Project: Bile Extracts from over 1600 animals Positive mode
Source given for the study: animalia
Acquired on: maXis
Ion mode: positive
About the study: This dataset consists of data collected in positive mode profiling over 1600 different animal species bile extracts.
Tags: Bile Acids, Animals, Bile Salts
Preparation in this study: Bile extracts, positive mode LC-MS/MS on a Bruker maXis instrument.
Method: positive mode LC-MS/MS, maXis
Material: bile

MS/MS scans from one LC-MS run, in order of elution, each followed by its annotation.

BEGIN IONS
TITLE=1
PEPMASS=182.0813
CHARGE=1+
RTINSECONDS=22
95.049 45 C6H7O+
96.080 9
103.055 6 C8H7+
107.051 14
109.066 13 C7H9O+
118.065 19
119.050 100 C8H7O+
120.055 13
123.045 68 C7H7O2+
124.049 9
136.026 4
136.076 91 C8H10NO+
137.079 8
147.045 12 C9H7O2+
END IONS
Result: C9H11NO3, [M+H]+: Tyrosine or an isomer (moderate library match). NC(Cc1ccc(O)cc1)C(=O)O Could also be o-Tyrosine (NC(Cc1ccccc1O)C(=O)O). (Carboxylic acids and derivatives)

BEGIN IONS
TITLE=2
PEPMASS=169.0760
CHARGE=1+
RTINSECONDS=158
99.028 1
115.011 1
115.053 12 C9H7+
116.059 2
121.069 1
140.049 2 C10H6N+
142.066 6 C10H8N+
169.076 100 precursor
END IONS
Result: Likely formula C11H8N2 ([M+H]+, ion C11H9N2+). Likely class: Indoles and derivatives.

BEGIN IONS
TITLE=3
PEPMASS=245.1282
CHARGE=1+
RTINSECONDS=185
98.063 14
103.054 25 C8H7+
110.077 7
120.080 78 C8H10N+
121.082 12
148.077 6 C9H10NO+
153.064 21 C7H9N2O2+
154.073 100
155.079 6
172.114 30 C12H14N+
173.114 14
217.125 9
229.042 7
245.126 22 precursor
END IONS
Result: Likely formula C14H16N2O2 ([M+H]+, ion C14H17N2O2+). Likely class: Carboxylic acids and derivatives.
Candidates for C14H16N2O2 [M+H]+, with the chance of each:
  cyclo(L-Phe-D-Pro), O=C1NC(Cc2ccccc2)C(=O)N2CCCC12 (0.28)
  none of these (0.72)

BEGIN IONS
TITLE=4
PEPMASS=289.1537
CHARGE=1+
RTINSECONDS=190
98.059 9 C5H8NO+
110.067 9
130.065 21 C9H8N+
132.046 17 C8H6NO+
141.062 8
158.061 100 C10H8NO+
159.064 10
160.072 19
161.082 9
175.122 23 C11H15N2+
200.096 8
213.086 9
243.152 36 C15H19N2O+
244.146 12
END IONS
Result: Likely formula C16H20N2O3 ([M+H]+, ion C16H21N2O3+).

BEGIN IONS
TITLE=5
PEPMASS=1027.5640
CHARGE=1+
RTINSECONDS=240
335.233 12 C19H31N2O3+
353.248 9
460.255 18
461.263 7
462.268 32
463.271 7
478.262 59
479.258 12
480.277 17
496.272 100
497.270 29
498.277 14
514.283 57
515.286 21
END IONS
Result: Ion formula C52H87N2O14S2+; adduct and structure open. Likely class: Steroids and steroid derivatives.

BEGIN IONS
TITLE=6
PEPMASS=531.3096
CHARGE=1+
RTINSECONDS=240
126.022 35 C2H8NO3S+
208.066 37
211.145 21 C11H19N2O2+
227.144 25 C16H19O+
255.214 20 C16H31S+
317.224 24
335.234 100
336.236 21
337.249 23
353.248 42
460.250 62 C26H38NO4S+
462.266 28
478.262 48 C26H40NO5S+
496.268 39 C26H42NO6S+
END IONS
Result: Likely formula C26H43NO7S ([M+NH4]+, ion C26H47N2O7S+). Likely class: Steroids and steroid derivatives.
Candidates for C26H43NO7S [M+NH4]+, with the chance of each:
  7-oxo-taurodeoxycholate, CC(CCC(=O)NCCS(=O)(=O)O)C1CCC2C3C(=O)CC4CC(O)CCC4(C)C3CC(O)C12C (0.48)
  none of these (0.52)

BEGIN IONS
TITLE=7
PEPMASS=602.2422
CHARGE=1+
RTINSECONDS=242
148.004 90
149.010 3
150.005 5
201.161 2
361.253 5
464.283 4
465.283 3
466.275 6
486.264 100
487.267 32
488.267 8
502.234 3
504.275 21 C26H43NNaO5S+
505.282 8
END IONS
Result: taurodeoxycholic acid 3-sulfate, CC(CCC(=O)NCCS(=O)(=O)O)C1CCC2C3CCC4CC(OS(=O)(=O)O)CCC4(C)C3CC(O)C12C or a close isomer (C26H45NO9S2, [M+Na]+). Likely class: Steroids and steroid derivatives.
Candidates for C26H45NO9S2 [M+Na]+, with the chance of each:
  taurodeoxycholic acid 3-sulfate, CC(CCC(=O)NCCS(=O)(=O)O)C1CCC2C3CCC4CC(OS(=O)(=O)O)CCC4(C)C3CC(O)C12C (0.35)
  Taurochenodeoxycholic acid 3-sulfate, CC(CCC(=O)NCCS(=O)(=O)O)C1CCC2C3C(O)CC4CC(OS(=O)(=O)O)CCC4(C)C3CCC12C (0.08)
  Taurochenodeoxycholic acid 7-sulfate, CC(CCC(=O)NCCS(=O)(=O)O)C1CCC2C3C(OS(=O)(=O)O)CC4CC(O)CCC4(C)C3CCC12C (0.05)
  none of these (0.52)

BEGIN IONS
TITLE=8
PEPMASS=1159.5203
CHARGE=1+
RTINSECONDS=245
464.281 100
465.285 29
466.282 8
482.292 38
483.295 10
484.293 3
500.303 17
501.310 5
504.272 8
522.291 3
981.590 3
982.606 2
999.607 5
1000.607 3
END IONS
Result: Level 2: C26H45NO9S2 | [2M+H]+ | CC(CCC(=O)NCCS(=O)(=O)O)C1CCC2C3CCC4CC(OS(=O)(=O)O)CCC4(C)C3CC(O)C12C

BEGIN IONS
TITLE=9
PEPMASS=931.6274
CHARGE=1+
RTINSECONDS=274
319.243 4 C24H31+
337.251 22
338.259 6
412.283 100 C26H38NO3+
413.288 26
414.289 4
430.211 4
430.294 60 C26H40NO4+
431.296 18
432.298 3
448.303 22
449.304 4
466.315 19
467.319 6
END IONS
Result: Ion formula C52H87N2O12+; adduct and structure open. Likely class: Steroids and steroid derivatives.
Candidates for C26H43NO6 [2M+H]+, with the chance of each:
  glycocholic acid, CC(CCC(=O)NCC(=O)O)C1CCC2C3C(O)CC4CC(O)CCC4(C)C3CC(O)C12C (0.30)
  none of these (0.70)

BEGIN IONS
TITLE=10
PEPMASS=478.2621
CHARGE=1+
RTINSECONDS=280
126.023 92 C2H8NO3S+
159.117 28 C12H15+
161.098 39 C11H13O+
175.112 46 C12H15O+
175.150 36 C13H19+
177.127 35 C12H17O+
199.149 38 C15H19+
201.164 27 C15H21+
208.062 65
217.158 76 C15H21O+
335.235 60 C24H31O+
342.171 32
353.248 100
478.261 36 precursor
END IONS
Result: Likely formula C26H39NO5S ([M+H]+, ion C26H40NO5S+). Likely class: Steroids and steroid derivatives.
Candidates, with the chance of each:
  CC(CCC(=O)NCCS(=O)(=O)O)C1CCC2C3C=CC4=CC(=O)CCC4(C)C3CCC12C as [M+H]+ (in silico) (0.17)
  CC(CCC(=O)NCCS(=O)(=O)O)C1CCC2C3C(O)CC4=CC(=O)CCC4(C)C3CCC12C as [M+H-H2O]+ (0.06)
  none of these (0.77)

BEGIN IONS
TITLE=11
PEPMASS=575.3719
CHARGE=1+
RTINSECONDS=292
126.023 8 C2H8NO3S+
145.102 8 C11H13+
159.117 8 C12H15+
213.164 7 C16H21+
227.179 6 C17H23+
241.192 9 C13H25N2O2+
250.109 11
253.194 11 C19H25+
379.298 31
380.305 10
504.313 100 C29H46NO4S+
505.317 37
506.316 10
522.324 11 C29H48NO5S+
END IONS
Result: Likely formula C29H51NO7S ([M+NH4]+, ion C29H55N2O7S+). Likely class: Steroids and steroid derivatives.
Candidates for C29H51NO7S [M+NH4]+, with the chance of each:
  CC(CCCC(C)C1CCC2C3C(O)CC4CC(O)CCC4(C)C3CC(O)C12C)C(=O)NCCS(=O)(=O)O (0.47)
  none of these (0.53)

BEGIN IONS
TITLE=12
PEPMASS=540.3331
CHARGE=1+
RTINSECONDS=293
126.023 43 C2H8NO3S+
145.102 54 C11H13+
159.117 39 C12H15+
199.149 35 C15H19+
213.163 27 C16H21+
227.179 29 C17H23+
241.197 31
250.111 36 C10H20NO4S+
253.194 33 C19H25+
255.210 21 C19H27+
379.297 66 C27H39O+
504.312 100 C29H46NO4S+
505.319 29
538.251 28
END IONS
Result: Ion formula C29H50NO6S+; adduct and structure open. Likely class: Steroids and steroid derivatives.

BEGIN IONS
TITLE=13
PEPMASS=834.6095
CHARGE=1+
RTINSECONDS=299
245.152 2
337.251 4 C24H33O+
355.262 100 C24H35O2+
356.265 25
357.270 3
373.272 95 C24H37O3+
374.274 24
375.281 4
391.282 7 C24H39O4+
392.290 1
426.320 20
427.327 5
431.275 5
818.568 1
END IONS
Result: Ion formula C48H84NO10+; adduct and structure open. Likely class: Steroids and steroid derivatives.

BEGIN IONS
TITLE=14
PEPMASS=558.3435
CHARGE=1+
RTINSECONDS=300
126.022 100 C2H8NO3S+
145.103 31 C8H17S+
159.117 28 C12H15+
173.131 33 C13H17+
184.072 70
201.162 54 C15H21+
213.165 31 C16H21+
215.179 42 C16H23+
236.060 48 C8H14NO5S+
321.252 42
379.296 34 C27H39O+
502.295 36
504.312 82 C29H46NO4S+
522.320 47 C29H48NO5S+
END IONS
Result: Formula only (level 4): ion C29H52NO7S+; adduct uncertain.

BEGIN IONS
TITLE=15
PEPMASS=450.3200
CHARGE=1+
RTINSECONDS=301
147.117 41 C11H15+
149.134 27 C11H17+
158.081 41 C7H12NO3+
159.117 31 C12H15+
161.133 37 C12H17+
175.148 39 C13H19+
177.128 40 C12H17O+
201.163 78 C15H21+
213.166 26 C16H21+
215.179 70 C16H23+
321.255 63 C24H33+
339.265 100 C24H35O+
340.272 28
414.297 100 C26H40NO3+
END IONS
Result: [M+H]+ of Glycoursodeoxycholic acid (C26H43NO5); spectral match. CC(CCC(=O)NCC(=O)O)C1CCC2C3C(O)CC4CC(O)CCC4(C)C3CCC12C Ambiguous: glycodeoxycholic acid (CC(CCC(=O)NCC(=O)O)C1CCC2C3CCC4CC(O)CCC4(C)C3CC(O)C12C) fits too.

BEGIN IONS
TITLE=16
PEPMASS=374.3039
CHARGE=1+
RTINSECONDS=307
121.100 47 C9H13+
133.102 49 C10H13+
135.118 57 C10H15+
147.116 69 C11H15+
149.131 47 C11H17+
159.116 67 C12H15+
161.134 57 C12H17+
175.149 83 C13H19+
177.127 64 C12H17O+
189.162 49 C14H21+
201.163 100 C15H21+
215.181 90 C16H23+
339.267 84 C24H35O+
356.290 80
END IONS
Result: Level 3: related to the [M+H-H2O]+ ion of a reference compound, CC(CCC(=O)O)C1CCC2C3CCC4C(O)C(O)CCC4(C)C3CCC12C, with +HN -O (-0.9840 Da). 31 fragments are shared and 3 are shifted. That gives C24H40NO2+. The formula is firmer than the structure.

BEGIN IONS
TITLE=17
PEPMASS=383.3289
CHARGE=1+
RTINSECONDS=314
145.103 38
147.117 25 C11H15+
159.118 37 C12H15+
173.131 29 C13H17+
199.147 42 C15H19+
213.166 41
227.180 36 C17H23+
239.178 29 C18H23+
253.194 30 C19H25+
254.202 29
255.208 41
281.228 46 C21H29+
365.322 100 C27H41+
366.322 30
END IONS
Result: Ion formula C27H43O+; adduct and structure open. Likely class: Steroids and steroid derivatives. Possibly formed in the source.

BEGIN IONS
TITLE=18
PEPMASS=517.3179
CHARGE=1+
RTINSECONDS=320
147.116 10 C11H15+
159.119 10 C9H19S+
199.149 14 C15H19+
213.163 24 C16H21+
227.181 15
241.194 13 C18H25+
255.212 15
365.319 41
366.321 13
383.328 40
384.329 13
463.285 100 C27H43O4S+
464.287 31
465.286 12 C23H45O7S+
END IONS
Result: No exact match. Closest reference: 5beta-Cholestane-3alpha,7alpha,12alpha,26-tetrol, CC(CO)CCCC(C)C1CCC2C3C(O)CC4CC(O)CCC4(C)C3CC(O)C12C ([M+H]+ 437.3625), shifted by +79.9568 (+O3S). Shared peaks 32, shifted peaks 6. Ion C27H49O7S+, neutral C27H48O7S. The scaffold is a hypothesis.

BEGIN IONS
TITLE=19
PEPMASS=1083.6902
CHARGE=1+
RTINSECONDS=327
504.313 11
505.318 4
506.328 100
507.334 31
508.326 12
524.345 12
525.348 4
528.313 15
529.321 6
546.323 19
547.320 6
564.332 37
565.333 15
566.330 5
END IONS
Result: Ion formula C58H103N2O12S2+; adduct and structure open. Likely class: Steroids and steroid derivatives.
Candidates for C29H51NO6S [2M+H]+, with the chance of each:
  3alpha,7alpha-dihydroxy-5beta-cholestan-26-oyl taurine, CC(CCCC(C)C1CCC2C3C(O)CC4CC(O)CCC4(C)C3CCC12C)C(=O)NCCS(=O)(=O)O (0.30)
  none of these (0.70)

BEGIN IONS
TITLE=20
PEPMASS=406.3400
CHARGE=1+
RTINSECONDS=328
95.058 8
133.070 7
161.135 9
207.136 6
268.296 7
333.325 100 C22H41N2+
334.324 29 C21H40N3+
355.264 13
360.336 57 C23H42N3+
361.291 6
361.334 15
362.348 32
363.359 8
406.341 65 precursor
END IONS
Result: Likely formula C24H43N3O2 ([M+H]+, ion C24H44N3O2+).
